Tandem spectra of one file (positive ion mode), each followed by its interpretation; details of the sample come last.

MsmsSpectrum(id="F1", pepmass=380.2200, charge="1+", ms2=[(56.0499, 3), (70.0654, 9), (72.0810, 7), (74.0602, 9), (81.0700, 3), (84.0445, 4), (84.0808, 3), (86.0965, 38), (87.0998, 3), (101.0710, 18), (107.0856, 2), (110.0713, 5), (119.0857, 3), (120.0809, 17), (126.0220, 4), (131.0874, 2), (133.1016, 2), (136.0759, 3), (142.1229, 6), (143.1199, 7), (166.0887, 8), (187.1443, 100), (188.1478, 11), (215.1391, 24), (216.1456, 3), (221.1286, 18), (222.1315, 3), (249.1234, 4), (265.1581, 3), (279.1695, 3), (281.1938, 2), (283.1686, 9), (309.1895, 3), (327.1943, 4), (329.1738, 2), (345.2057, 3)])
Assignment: C19H30N3O5+; most likely C19H29N3O5 as [M+H]+. No structure assigned. Class: Polypeptides. Confidence 0.96. tR 153 s.
Annotated peaks: 221.1286 C12H17N2O2+; 215.1391 C10H19N2O3+; 187.1443 C9H19N2O2+; 142.1229 C8H16NO+; 120.0809 C8H10N+; 110.0713 C5H8N3+; 101.0710 C4H9N2O+; 86.0965 C5H12N+; 84.0445 C4H6NO+; 74.0602 C3H8NO+; 72.0810 C4H10N+; 70.0654 C4H8N+
Possible structures for C19H29N3O5 [M+H]+ (probability): Thr-Ile-Phe, CCC(C)C(NC(=O)C(N)C(C)O)C(=O)NC(Cc1ccccc1)C(=O)O, p=44%; Thr-Leu-Phe, CC(C)CC(NC(=O)C(N)C(C)O)C(=O)NC(Cc1ccccc1)C(=O)O, p=7%; something else, p=49%

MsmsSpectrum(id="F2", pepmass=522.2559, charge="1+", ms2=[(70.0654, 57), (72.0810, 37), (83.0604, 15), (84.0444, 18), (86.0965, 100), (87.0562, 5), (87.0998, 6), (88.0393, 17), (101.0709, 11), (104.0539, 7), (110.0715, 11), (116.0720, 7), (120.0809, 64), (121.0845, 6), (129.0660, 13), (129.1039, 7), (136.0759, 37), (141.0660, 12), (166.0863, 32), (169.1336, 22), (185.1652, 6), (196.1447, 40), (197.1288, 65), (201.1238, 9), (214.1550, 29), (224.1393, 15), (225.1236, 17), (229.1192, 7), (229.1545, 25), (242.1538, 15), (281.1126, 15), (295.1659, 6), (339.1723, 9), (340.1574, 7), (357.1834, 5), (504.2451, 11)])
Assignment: C24H36N5O8+; most likely C24H35N5O8 as [M+H]+. No structure assigned. Class: Polypeptides. Confidence 0.93. tR 156 s.
Annotated peaks: 504.2451 C24H34N5O7+ (H2O lost); 339.1723 C20H23N2O3+; 295.1659 C15H23N2O4+; 281.1126 C13H17N2O5+; 242.1538 C16H20NO+; 229.1545 C11H21N2O3+; 229.1192 C10H17N2O4+; 225.1236 C11H17N2O3+; 224.1393 C11H18N3O2+; 214.1550 C10H20N3O2+; 201.1238 C9H17N2O3+; 197.1288 C10H17N2O2+; 196.1447 C10H18N3O+; 185.1652 C10H21N2O+; 169.1336 C9H17N2O+; 166.0863 C9H12NO2+; 141.0660 C6H9N2O2+; 136.0759 C8H10NO+; 129.0660 C5H9N2O2+; 120.0809 C8H10N+; 110.0715 C5H8N3+; 101.0709 C4H9N2O+; 88.0393 C3H6NO2+; 87.0562 C3H7N2O+; 86.0965 C5H12N+; 84.0444 C4H6NO+; 83.0604 C4H7N2+; 72.0810 C4H10N+; 70.0654 C4H8N+
Possible structures for C24H35N5O8 [M+H]+ (probability): CC(C)CC(NC(=O)C(N)CCC(N)=O)C(=O)NC(CC(=O)O)C(=O)NC(Cc1ccccc1)C(=O)O (in silico), p=15%; CCC(C)C(NC(=O)C(N)CCC(N)=O)C(=O)NC(CC(=O)O)C(=O)NC(Cc1ccccc1)C(=O)O (in silico), p=5%; something else, p=80%

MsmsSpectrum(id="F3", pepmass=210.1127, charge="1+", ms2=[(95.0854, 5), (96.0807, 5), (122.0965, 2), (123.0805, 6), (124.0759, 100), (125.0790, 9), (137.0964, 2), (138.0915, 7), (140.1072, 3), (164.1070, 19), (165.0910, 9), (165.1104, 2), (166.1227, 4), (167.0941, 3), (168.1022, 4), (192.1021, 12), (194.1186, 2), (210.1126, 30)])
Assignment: C11H16NO3+; most likely C11H15NO3 as [M+H]+. No structure assigned. Confidence 0.78. tR 163 s.
Annotated peaks: 210.1126 C11H16NO3+ precursor; 192.1021 C11H14NO2+ (H2O lost); 165.0910 C10H13O2+ (CH3NO lost); 164.1070 C10H14NO+ (CH2O2 lost); 138.0915 C8H12NO+ (C3H4O2 lost); 124.0759 C7H10NO+ (C4H6O2 lost); 123.0805 C8H11O+ (C3H5NO2 lost); 96.0807 C6H10N+; 95.0854 C7H11+

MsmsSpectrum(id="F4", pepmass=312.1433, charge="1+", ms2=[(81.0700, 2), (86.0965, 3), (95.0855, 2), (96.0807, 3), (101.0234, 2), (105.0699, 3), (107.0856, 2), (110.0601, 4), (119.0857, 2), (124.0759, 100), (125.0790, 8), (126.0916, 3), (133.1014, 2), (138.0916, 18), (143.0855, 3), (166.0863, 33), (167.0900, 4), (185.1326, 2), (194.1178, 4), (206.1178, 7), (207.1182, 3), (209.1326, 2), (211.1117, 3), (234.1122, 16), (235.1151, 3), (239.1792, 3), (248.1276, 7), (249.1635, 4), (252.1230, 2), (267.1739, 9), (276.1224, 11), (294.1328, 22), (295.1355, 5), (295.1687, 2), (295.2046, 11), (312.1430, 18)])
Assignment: The ion is C15H22NO6+. Confidence 0.99. tR 163 s.
Annotated peaks: 312.1430 C15H22NO6+ precursor; 294.1328 C15H20NO5+ (H2O lost); 276.1224 C15H18NO4+ (2 H2O lost); 248.1276 C14H18NO3+ (CH2O2 + H2O lost); 234.1122 C13H16NO3+ (C2H6O3 lost); 206.1178 C12H16NO2+; 166.0863 C9H12NO2+; 138.0916 C8H12NO+; 124.0759 C7H10NO+; 110.0601 C6H8NO+

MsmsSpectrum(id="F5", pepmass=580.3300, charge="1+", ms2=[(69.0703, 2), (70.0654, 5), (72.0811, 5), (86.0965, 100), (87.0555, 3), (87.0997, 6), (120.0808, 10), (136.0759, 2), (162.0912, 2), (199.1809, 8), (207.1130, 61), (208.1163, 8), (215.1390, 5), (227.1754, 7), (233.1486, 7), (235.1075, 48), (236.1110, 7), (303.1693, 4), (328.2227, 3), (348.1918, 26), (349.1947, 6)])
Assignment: C28H46N5O8+; most likely C28H45N5O8 as [M+H]+. No structure assigned. Confidence 0.95. tR 166 s.
Annotated peaks: 348.1918 C18H26N3O4+; 303.1693 C17H23N2O3+; 235.1075 C12H15N2O3+; 233.1486 C10H21N2O4+; 227.1754 C12H23N2O2+; 215.1390 C10H19N2O3+; 207.1130 C11H15N2O2+; 199.1809 C11H23N2O+; 120.0808 C8H10N+; 86.0965 C5H12N+; 72.0811 C4H10N+; 70.0654 C4H8N+

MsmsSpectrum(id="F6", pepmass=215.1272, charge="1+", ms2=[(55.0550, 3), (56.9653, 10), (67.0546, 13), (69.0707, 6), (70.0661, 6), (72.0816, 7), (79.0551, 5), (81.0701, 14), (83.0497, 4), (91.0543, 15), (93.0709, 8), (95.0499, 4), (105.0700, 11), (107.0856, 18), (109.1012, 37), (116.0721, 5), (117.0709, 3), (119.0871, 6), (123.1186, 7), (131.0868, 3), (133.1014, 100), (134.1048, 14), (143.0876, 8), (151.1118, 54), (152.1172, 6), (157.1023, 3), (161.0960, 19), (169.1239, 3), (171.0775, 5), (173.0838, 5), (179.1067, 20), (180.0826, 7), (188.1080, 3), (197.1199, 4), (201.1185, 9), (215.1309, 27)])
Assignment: The ion is C11H19O4+. Confidence 1.00. tR 167 s.
Annotated peaks: 179.1067 C11H15O2+ (2 H2O lost); 161.0960 C11H13O+ (3 H2O lost); 151.1118 C10H15O+ (CH2O2 + H2O lost); 133.1014 C10H13+ (CH6O4 lost); 109.1012 C8H13+; 107.0856 C8H11+; 105.0700 C8H9+; 95.0499 C6H7O+; 93.0709 C7H9+; 91.0543 C7H7+; 83.0497 C5H7O+; 81.0701 C6H9+; 79.0551 C6H7+; 69.0707 C5H9+; 67.0546 C5H7+

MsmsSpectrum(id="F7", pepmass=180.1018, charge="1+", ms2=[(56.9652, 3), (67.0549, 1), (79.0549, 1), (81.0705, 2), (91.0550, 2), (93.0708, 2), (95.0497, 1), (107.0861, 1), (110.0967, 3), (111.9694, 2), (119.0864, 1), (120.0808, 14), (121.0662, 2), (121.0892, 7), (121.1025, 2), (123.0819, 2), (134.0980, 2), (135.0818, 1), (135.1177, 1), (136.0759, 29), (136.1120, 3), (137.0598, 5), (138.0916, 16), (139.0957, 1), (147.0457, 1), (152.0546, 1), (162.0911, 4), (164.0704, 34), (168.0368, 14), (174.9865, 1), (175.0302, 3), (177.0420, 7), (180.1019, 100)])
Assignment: The ion is C10H14NO2+. May be an in-source fragment. Confidence 0.99. tR 171 s.
Annotated peaks: 180.1019 C10H14NO2+ precursor; 164.0704 C9H10NO2+ (CH4 lost); 162.0911 C10H12NO+ (H2O lost); 138.0916 C8H12NO+ (C2H2O lost); 137.0598 C8H9O2+ (C2H5N lost); 136.1120 C9H14N+ (CO2 lost); 136.0759 C8H10NO+ (C2H4O lost); 121.1025 C9H13+ (CHNO2 lost); 121.0662 C8H9O+ (C2H5NO lost); 120.0808 C8H10N+ (C2H4O2 lost); 110.0967 C7H12N+ (C3H2O2 lost); 93.0708 C7H9+ (C3H5NO2 lost); 91.0550 C7H7+ (C3H7NO2 lost); 81.0705 C6H9+ (C4H5NO2 lost)

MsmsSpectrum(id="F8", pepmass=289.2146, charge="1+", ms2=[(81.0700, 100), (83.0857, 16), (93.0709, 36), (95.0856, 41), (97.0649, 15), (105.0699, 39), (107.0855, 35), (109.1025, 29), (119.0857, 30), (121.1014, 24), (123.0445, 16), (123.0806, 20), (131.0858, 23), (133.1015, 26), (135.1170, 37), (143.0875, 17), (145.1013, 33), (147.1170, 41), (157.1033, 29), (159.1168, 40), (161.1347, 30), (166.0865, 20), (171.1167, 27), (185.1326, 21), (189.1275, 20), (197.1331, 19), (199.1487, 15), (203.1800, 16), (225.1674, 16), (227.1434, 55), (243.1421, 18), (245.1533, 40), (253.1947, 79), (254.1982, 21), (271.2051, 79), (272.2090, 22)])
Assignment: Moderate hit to Dehydroepiandrosterone, C1CC2(C)C(=CCC3C4CCC(=O)C4(C)CCC32)CC1O; C19H28O2 as [M+H]+. The formula is firmer than the structure. Could also be androstanedione (CC12CCC3C(CCC4CC(=O)CCC43C)C1CCC2=O). Belongs to Lipids and lipid-like molecules / Steroids and steroid derivatives. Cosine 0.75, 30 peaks. tR 172 s.
Annotated peaks: 271.2051 C19H27O+ (H2O lost); 253.1947 C19H25+ (2 H2O lost); 199.1487 C15H19+ (C4H10O2 lost); 185.1326 C14H17+; 171.1167 C13H15+; 159.1168 C12H15+; 147.1170 C11H15+; 145.1013 C11H13+; 135.1170 C10H15+; 133.1015 C10H13+; 131.0858 C10H11+; 121.1014 C9H13+; 119.0857 C9H11+; 109.1025 C8H13+; 107.0855 C8H11+; 105.0699 C8H9+; 97.0649 C6H9O+; 95.0856 C7H11+; 93.0709 C7H9+; 83.0857 C6H11+; 81.0700 C6H9+

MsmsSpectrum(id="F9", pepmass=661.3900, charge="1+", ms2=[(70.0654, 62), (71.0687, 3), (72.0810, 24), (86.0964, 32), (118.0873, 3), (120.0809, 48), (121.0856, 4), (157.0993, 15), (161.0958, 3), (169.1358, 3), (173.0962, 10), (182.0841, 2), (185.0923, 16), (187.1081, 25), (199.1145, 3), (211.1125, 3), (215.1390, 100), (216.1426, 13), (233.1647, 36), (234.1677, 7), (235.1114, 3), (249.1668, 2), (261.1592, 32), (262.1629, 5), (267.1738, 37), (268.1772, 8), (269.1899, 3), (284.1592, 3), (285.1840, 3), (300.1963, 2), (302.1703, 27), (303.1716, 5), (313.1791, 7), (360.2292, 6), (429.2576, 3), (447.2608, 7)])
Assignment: C33H53N6O8+; most likely C33H52N6O8 as [M+H]+. No structure assigned. Class: Polypeptides. Confidence 0.99. tR 172 s.
Annotated peaks: 447.2608 C23H35N4O5+; 360.2292 C20H30N3O3+; 302.1703 C13H24N3O5+; 267.1738 C19H23O+; 261.1592 C15H21N2O2+; 233.1647 C14H21N2O+; 215.1390 C10H19N2O3+; 187.1081 C8H15N2O3+; 185.0923 C8H13N2O3+; 173.0962 C12H13O+; 120.0809 C8H10N+; 86.0964 C5H12N+; 72.0810 C4H10N+; 70.0654 C4H8N+
Possible structures for C33H52N6O8 [M+H]+ (probability): CC(C)CC(NC(=O)C(N)Cc1ccccc1)C(=O)NC(C(=O)NC(CO)C(=O)N1CCCC1C(=O)NC(C(=O)O)C(C)C)C(C)C (in silico), p=14%; something else, p=86%

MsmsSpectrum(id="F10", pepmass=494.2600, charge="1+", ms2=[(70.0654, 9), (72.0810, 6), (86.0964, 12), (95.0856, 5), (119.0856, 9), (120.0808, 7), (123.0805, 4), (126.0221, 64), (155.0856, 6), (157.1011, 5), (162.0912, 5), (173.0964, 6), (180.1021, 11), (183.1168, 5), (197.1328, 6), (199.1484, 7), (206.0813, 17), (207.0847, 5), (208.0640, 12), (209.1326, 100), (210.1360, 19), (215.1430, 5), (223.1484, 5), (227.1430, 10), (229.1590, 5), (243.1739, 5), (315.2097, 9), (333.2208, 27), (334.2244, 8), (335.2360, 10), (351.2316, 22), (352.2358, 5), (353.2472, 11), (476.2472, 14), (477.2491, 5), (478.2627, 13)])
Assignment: The ion is C26H40NO6S+. Class: Steroids and steroid derivatives. Confidence 0.97. tR 174 s.
Annotated peaks: 476.2472 C26H38NO5S+ (H2O lost); 353.2472 C24H33O2+; 351.2316 C24H31O2+; 335.2360 C24H31O+; 333.2208 C24H29O+; 315.2097 C24H27+; 243.1739 C17H23O+; 229.1590 C16H21O+; 227.1430 C16H19O+; 223.1484 C17H19+; 215.1430 C15H19O+; 209.1326 C16H17+; 208.0640 C7H14NO4S+; 206.0813 C11H12NO3+; 199.1484 C15H19+; 197.1328 C15H17+; 183.1168 C14H15+; 180.1021 C10H14NO2+; 173.0964 C12H13O+; 162.0912 C10H12NO+; 157.1011 C12H13+; 155.0856 C12H11+; 126.0221 C2H8NO3S+; 123.0805 C8H11O+; 120.0808 C8H10N+; 119.0856 C9H11+; 95.0856 C7H11+; 86.0964 C5H12N+; 72.0810 C4H10N+; 70.0654 C4H8N+
Possible structures (probability): CC(CCC(=O)NCCS(=O)(=O)O)C1CCC2C3C(O)CC4=CC(=O)CCC4(C)C3CC(O)C12C as [M+H-H2O]+ (in silico), p=12%; CC(CCC(=O)NCCS(=O)(=O)O)C1CCC2C3C=CC4=CC(=O)CCC4(C)C3CC(O)C12C as [M+H]+ (in silico), p=9%; something else, p=79%

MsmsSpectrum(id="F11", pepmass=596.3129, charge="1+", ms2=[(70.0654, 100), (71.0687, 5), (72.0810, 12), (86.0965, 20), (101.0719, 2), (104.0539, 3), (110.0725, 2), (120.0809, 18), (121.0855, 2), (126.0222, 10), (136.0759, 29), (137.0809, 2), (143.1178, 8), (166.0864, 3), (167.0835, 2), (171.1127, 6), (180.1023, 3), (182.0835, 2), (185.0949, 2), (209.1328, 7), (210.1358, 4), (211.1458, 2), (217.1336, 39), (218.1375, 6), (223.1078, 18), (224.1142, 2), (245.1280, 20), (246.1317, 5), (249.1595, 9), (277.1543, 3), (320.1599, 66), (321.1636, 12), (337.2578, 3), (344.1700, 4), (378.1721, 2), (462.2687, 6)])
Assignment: C31H42N5O7+; most likely C31H41N5O7 as [M+H]+. No structure assigned. Class: Polypeptides. Confidence 0.92. tR 175 s.
Annotated peaks: 320.1599 C16H22N3O4+; 249.1595 C14H21N2O2+; 245.1280 C14H17N2O2+; 223.1078 C11H15N2O3+; 217.1336 C13H17N2O+; 210.1358 C9H16N5O+; 209.1328 C16H17+; 171.1127 C8H15N2O2+; 143.1178 C7H15N2O+; 136.0759 C8H10NO+; 120.0809 C8H10N+; 86.0965 C5H12N+; 72.0810 C4H10N+; 70.0654 C4H8N+
Possible structures for C31H41N5O7 [M+H]+ (probability): CCC(C)C(NC(=O)C(N)Cc1ccc(O)cc1)C(=O)N1CCCC1C(=O)NC(Cc1ccccc1)C(=O)NCC(=O)O (in silico), p=16%; CC(C)CC(NC(=O)C(N)Cc1ccc(O)cc1)C(=O)N1CCCC1C(=O)NC(Cc1ccccc1)C(=O)NCC(=O)O (in silico), p=3%; something else, p=81%

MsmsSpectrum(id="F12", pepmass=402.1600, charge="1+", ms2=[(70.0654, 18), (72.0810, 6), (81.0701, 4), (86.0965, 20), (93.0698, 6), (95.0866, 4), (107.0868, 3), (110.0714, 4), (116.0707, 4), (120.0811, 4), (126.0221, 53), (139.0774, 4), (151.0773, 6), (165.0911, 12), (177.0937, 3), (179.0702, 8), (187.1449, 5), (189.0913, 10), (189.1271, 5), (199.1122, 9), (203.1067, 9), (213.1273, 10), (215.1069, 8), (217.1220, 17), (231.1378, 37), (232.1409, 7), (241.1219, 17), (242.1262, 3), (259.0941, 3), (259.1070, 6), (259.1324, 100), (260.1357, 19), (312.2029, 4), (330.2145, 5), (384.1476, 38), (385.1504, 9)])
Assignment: C18H28NO7S+; most likely C18H27NO7S as [M+H]+. No structure assigned. Confidence 0.93. tR 177 s.
Annotated peaks: 384.1476 C18H26NO6S+ (H2O lost); 259.1324 C16H19O3+; 241.1219 C16H17O2+; 231.1378 C15H19O2+; 217.1220 C14H17O2+; 215.1069 C14H15O2+; 213.1273 C15H17O+; 203.1067 C13H15O2+; 199.1122 C14H15O+; 189.1271 C13H17O+; 189.0913 C12H13O2+; 179.0702 C10H11O3+; 165.0911 C10H13O2+; 126.0221 C2H8NO3S+; 120.0811 C8H10N+; 116.0707 C5H10NO2+; 95.0866 C7H11+; 93.0698 C7H9+; 86.0965 C5H12N+; 72.0810 C4H10N+; 70.0654 C4H8N+
Possible structures for C18H27NO7S [M+H]+ (probability): CC1=C(C)C(=O)C(CCC(C)(O)CCC(=O)NCCS(=O)(=O)O)=C(C)C1=O (in silico), p=11%; something else, p=89%

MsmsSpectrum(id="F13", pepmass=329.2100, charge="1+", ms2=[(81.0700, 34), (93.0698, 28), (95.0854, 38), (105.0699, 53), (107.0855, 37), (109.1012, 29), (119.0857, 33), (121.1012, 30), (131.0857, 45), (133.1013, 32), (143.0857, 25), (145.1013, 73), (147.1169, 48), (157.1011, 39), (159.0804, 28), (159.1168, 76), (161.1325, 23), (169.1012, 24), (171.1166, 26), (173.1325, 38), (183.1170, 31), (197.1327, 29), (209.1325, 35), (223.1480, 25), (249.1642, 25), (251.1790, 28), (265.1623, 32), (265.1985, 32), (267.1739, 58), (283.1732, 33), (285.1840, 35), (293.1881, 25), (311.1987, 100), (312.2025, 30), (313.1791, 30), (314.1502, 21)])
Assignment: The ion is C21H29O3+. Confidence 1.00. tR 178 s.
Annotated peaks: 313.1791 C20H25O3+ (CH4 lost); 311.1987 C21H27O2+ (H2O lost); 293.1881 C21H25O+ (2 H2O lost); 285.1840 C19H25O2+ (C2H4O lost); 267.1739 C19H23O+ (C2H6O2 lost); 251.1790 C19H23+ (C2H6O3 lost); 249.1642 C19H21+ (C2H8O3 lost); 223.1480 C17H19+; 209.1325 C16H17+; 197.1327 C15H17+; 183.1170 C14H15+; 173.1325 C13H17+; 171.1166 C13H15+; 169.1012 C13H13+; 161.1325 C12H17+; 159.1168 C12H15+; 159.0804 C11H11O+; 157.1011 C12H13+; 147.1169 C11H15+; 145.1013 C11H13+; 143.0857 C11H11+; 133.1013 C10H13+; 131.0857 C10H11+; 121.1012 C9H13+; 119.0857 C9H11+; 109.1012 C8H13+; 107.0855 C8H11+; 105.0699 C8H9+; 95.0854 C7H11+; 93.0698 C7H9+; 81.0700 C6H9+

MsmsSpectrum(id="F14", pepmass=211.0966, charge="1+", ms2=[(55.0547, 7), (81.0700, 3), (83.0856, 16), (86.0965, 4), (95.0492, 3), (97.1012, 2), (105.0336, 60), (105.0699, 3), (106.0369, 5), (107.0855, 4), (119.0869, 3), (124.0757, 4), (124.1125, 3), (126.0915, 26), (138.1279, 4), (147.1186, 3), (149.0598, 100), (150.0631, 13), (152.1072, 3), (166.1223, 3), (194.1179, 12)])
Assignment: C11H15O4+; most likely C11H14O4 as [M+H]+. No structure assigned. Confidence 0.92. tR 181 s.
Annotated peaks: 149.0598 C9H9O2+ (C2H6O2 lost); 105.0336 C7H5O+; 83.0856 C6H11+; 55.0547 C4H7+
Possible structures for C11H14O4 [M+H]+ (probability): 2-(2-Hydroxyethoxy)ethyl benzoate, O=C(OCCOCCO)c1ccccc1, p=39%; 2-(methoxymethoxy)ethyl benzoate, COCOCCOC(=O)c1ccccc1, p=14%; something else, p=47%

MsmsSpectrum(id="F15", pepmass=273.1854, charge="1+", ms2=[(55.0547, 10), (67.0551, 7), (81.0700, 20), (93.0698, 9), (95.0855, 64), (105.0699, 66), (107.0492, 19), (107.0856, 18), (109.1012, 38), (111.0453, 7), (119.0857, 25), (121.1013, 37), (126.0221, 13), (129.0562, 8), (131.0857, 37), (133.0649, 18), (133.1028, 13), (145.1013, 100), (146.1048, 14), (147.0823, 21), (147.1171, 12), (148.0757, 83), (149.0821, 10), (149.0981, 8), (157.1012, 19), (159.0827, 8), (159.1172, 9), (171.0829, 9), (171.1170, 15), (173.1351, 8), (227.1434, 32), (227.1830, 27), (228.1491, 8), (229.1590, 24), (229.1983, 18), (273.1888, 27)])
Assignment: The ion is C18H25O2+. Confidence 0.99. tR 183 s.
Annotated peaks: 229.1590 C16H21O+ (C2H4O lost); 227.1434 C16H19O+ (C2H6O lost); 171.1170 C13H15+; 159.1172 C12H15+; 157.1012 C12H13+; 147.1171 C11H15+; 145.1013 C11H13+; 133.0649 C9H9O+; 131.0857 C10H11+; 121.1013 C9H13+; 119.0857 C9H11+; 111.0453 C6H7O2+; 109.1012 C8H13+; 107.0856 C8H11+; 107.0492 C7H7O+; 105.0699 C8H9+; 95.0855 C7H11+; 93.0698 C7H9+; 81.0700 C6H9+; 67.0551 C5H7+; 55.0547 C4H7+

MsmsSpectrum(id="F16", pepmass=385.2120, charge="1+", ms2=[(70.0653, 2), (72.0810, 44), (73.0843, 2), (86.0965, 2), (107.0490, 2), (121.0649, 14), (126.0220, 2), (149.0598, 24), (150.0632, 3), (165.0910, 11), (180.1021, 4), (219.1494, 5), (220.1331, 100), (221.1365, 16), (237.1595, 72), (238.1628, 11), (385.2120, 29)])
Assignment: The ion is C22H29N2O4+. Confidence 0.99. tR 185 s.
Annotated peaks: 385.2120 C22H29N2O4+ precursor; 237.1595 C13H21N2O2+; 220.1331 C13H18NO2+; 219.1494 C13H19N2O+; 165.0910 C10H13O2+; 149.0598 C9H9O2+; 121.0649 C8H9O+; 72.0810 C4H10N+

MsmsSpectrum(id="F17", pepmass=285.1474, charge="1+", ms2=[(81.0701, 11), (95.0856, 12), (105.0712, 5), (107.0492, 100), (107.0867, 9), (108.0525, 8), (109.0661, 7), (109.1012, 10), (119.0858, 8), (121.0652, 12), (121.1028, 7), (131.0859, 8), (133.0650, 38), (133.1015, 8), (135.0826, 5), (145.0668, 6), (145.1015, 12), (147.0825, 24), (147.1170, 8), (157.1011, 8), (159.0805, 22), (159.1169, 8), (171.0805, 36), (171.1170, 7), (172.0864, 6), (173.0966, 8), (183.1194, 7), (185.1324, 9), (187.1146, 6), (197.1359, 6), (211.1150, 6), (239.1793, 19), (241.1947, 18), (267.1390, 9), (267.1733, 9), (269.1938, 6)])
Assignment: The ion is C18H21O3+. Confidence 1.00. tR 196 s.
Annotated peaks: 267.1390 C18H19O2+ (H2O lost); 185.1324 C14H17+; 173.0966 C12H13O+; 171.1170 C13H15+; 171.0805 C12H11O+; 159.1169 C12H15+; 159.0805 C11H11O+; 157.1011 C12H13+; 147.1170 C11H15+; 145.1015 C11H13+; 133.1015 C10H13+; 133.0650 C9H9O+; 131.0859 C10H11+; 121.0652 C8H9O+; 119.0858 C9H11+; 109.1012 C8H13+; 109.0661 C7H9O+; 107.0867 C8H11+; 107.0492 C7H7O+; 105.0712 C8H9+; 95.0856 C7H11+; 81.0701 C6H9+
Possible structures (probability): Enterodiol, OCC(Cc1cccc(O)c1)C(CO)Cc1cccc(O)c1 as [M+H-H2O]+, p=24%; 2,3-bis[(4-hydroxyphenyl)methyl]butane-1,4-diol, OCC(Cc1ccc(O)cc1)C(CO)Cc1ccc(O)cc1 as [M+H-H2O]+, p=6%; Oc1cccc(CC2COCC2Cc2cccc(O)c2)c1 as [M+H]+, p=5%; something else, p=65%

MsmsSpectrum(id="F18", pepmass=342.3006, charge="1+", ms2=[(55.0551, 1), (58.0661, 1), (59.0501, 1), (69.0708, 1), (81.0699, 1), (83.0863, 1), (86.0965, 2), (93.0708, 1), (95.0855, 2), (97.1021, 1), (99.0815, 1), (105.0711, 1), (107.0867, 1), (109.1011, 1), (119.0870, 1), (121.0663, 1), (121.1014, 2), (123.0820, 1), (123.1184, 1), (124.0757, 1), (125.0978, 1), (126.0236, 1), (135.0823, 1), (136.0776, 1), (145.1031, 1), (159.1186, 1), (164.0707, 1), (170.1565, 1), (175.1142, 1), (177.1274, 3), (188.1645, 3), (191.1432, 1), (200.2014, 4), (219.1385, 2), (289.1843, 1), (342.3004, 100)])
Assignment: The ion is C20H40NO3+. Confidence 0.92. tR 199 s.
Annotated peaks: 342.3004 C20H40NO3+ precursor; 200.2014 C12H26NO+; 188.1645 C10H22NO2+; 177.1274 C12H17O+; 124.0757 C7H10NO+; 121.1014 C9H13+; 109.1011 C8H13+; 107.0867 C8H11+; 105.0711 C8H9+; 99.0815 C6H11O+; 97.1021 C7H13+; 95.0855 C7H11+; 93.0708 C7H9+; 86.0965 C5H12N+; 83.0863 C6H11+; 81.0699 C6H9+; 69.0708 C5H9+; 59.0501 C3H7O+; 58.0661 C3H8N+; 55.0551 C4H7+

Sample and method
Organism or sample type: Mus musculus
Acquired on: Q Exactive
Preparation in this study: Fecal samples extracted and analysed by reversed-phase LC-MS/MS on a Q Exactive in positive mode; features detected and networked with GNPS, m/z 75-1000.
Sample metadata: treatment: intermittent hypoxia and hypercapnia; medium: high-fat diet; time: age 11.5 weeks; material: feces; health: obstructive sleep apnea model; genotype: Ldlr knockout; method: RPLC positive mode Q Exactive
Dataset: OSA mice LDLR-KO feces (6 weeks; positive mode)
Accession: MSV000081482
